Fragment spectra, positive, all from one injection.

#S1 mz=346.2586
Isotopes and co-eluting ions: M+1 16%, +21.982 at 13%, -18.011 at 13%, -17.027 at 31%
[88.9632] 7; [107.9667] 10; [275.2008] 100 (C18H27O2+ loss of H9NO3); [293.2110] 48 (C18H29O3+ loss of 2 H2O + NH3); [301.1086] 9; [311.2232] 16
Result: C18H36NO5+; most likely C18H32O5 as [M+NH4]+. No structure assigned. Estimated probability 0.95. RT 14.4 min. Collision energy 30.
Candidates for C18H32O5 [M+NH4]+, with the chance of each: 9-epi-9-F1t-PhytoP, CCC1C(O)CC(O)C1C=CC(O)CCCCCCCC(=O)O: 0.06 | 16-epi-16-F1t-PhytoP, CCC(O)C=CC1C(O)CC(O)C1CCCCCCCC(=O)O: 0.04 | 13-F1t-PhytoP, CCCCCC(O)C=CC1C(O)CC(O)C1CCCCC(=O)O: 0.04 | something else: 0.86

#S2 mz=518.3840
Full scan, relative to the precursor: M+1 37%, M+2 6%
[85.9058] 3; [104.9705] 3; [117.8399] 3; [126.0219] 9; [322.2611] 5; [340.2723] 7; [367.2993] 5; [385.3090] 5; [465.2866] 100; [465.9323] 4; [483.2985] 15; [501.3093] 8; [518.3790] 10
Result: No confident match or formula. RT 14.5 min. Collision energy 30.

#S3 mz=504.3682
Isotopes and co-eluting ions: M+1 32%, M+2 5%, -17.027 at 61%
[95.0855] 5 (C7H11+); [109.1011] 5 (C8H13+); [119.0856] 4 (C9H11+); [133.1011] 6 (C10H13+); [135.1168] 6 (C10H15+); [145.1011] 4 (C11H13+); [149.0966] 8 (C10H13O+); [159.1171] 5 (C12H15+); [173.1326] 5 (C13H17+); [185.1329] 7 (C14H17+); [187.1485] 11 (C14H19+); [189.1639] 4; [199.1485] 8 (C15H19+); [201.1632] 5 (C15H21+); [205.1584] 4 (C14H21O+); [207.1739] 4 (C14H23O+); [217.1589] 6 (C15H21O+); [223.1689] 5 (C14H23O2+); [231.1386] 4 (C15H19O2+); [233.1545] 4; [245.1525] 4; [405.3171] 7; [423.3267] 9 (C29H43O2+ loss of CH7NO3); [433.3110] 4 (C30H41O2+ loss of H9NO3); [441.3379] 26 (C29H45O3+ loss of CH5NO2); [451.3190] 7; [469.3362] 7; [487.3423] 100 (C30H47O5+ loss of NH3)
Result: C30H50NO5+; most likely C30H46O5 as [M+NH4]+. No structure assigned. Estimated probability 0.98. RT 14.4 min. Collision energy 30.

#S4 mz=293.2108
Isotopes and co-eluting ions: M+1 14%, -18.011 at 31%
[67.0544] 9 (C5H7+); [69.0701] 5 (C5H9+); [81.0704] 10 (C6H9+); [91.0547] 10 (C7H7+); [93.0705] 7 (C7H9+); [95.0859] 6 (C7H11+); [97.0652] 4 (C6H9O+); [105.0697] 7 (C8H9+); [107.0858] 6 (C8H11+); [109.1015] 5 (C8H13+); [117.0701] 6 (C9H9+); [119.0856] 10 (C9H11+); [121.0649] 4 (C8H9O+); [121.1014] 7 (C9H13+); [131.0858] 6 (C10H11+); [133.1013] 11 (C10H13+); [135.1171] 5 (C10H15+); [145.1017] 6 (C11H13+); [147.1177] 5 (C11H15+); [149.0959] 9 (C10H13O+); [151.1124] 5 (C10H15O+); [159.1174] 6 (C12H15+); [163.1115] 7 (C11H15O+); [173.1329] 4; [239.1801] 5 (C18H23+ loss of 3 H2O); [257.1905] 9 (C18H25O+ loss of 2 H2O); [275.2006] 100 (C18H27O2+ loss of H2O); [293.2112] 23 (precursor)
Result: Composition C18H29O3+; not identified further. Estimated probability 0.98. RT 14.4 min. Collision energy 30.

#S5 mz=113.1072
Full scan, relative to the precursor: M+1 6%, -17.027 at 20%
[56.0498] 6 (C3H6N+ loss of C3H7N); [58.0656] 5 (C3H8N+ loss of C3H5N); [70.0651] 74 (C4H8N+ loss of C2H5N); [72.9371] 16; [90.9479] 6; [96.0810] 98 (C6H10N+ loss of NH3); [97.8875] 4; [113.1073] 100 (precursor)
Result: Composition C6H13N2+; not identified further. Estimated probability 1.00. RT 14.5 min. Collision energy 30.

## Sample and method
Mass spectrometer: Thermo Q Exactive Orbitrap
Study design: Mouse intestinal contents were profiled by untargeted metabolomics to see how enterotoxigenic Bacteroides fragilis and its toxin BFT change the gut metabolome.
Run type: pooled QC
Sample: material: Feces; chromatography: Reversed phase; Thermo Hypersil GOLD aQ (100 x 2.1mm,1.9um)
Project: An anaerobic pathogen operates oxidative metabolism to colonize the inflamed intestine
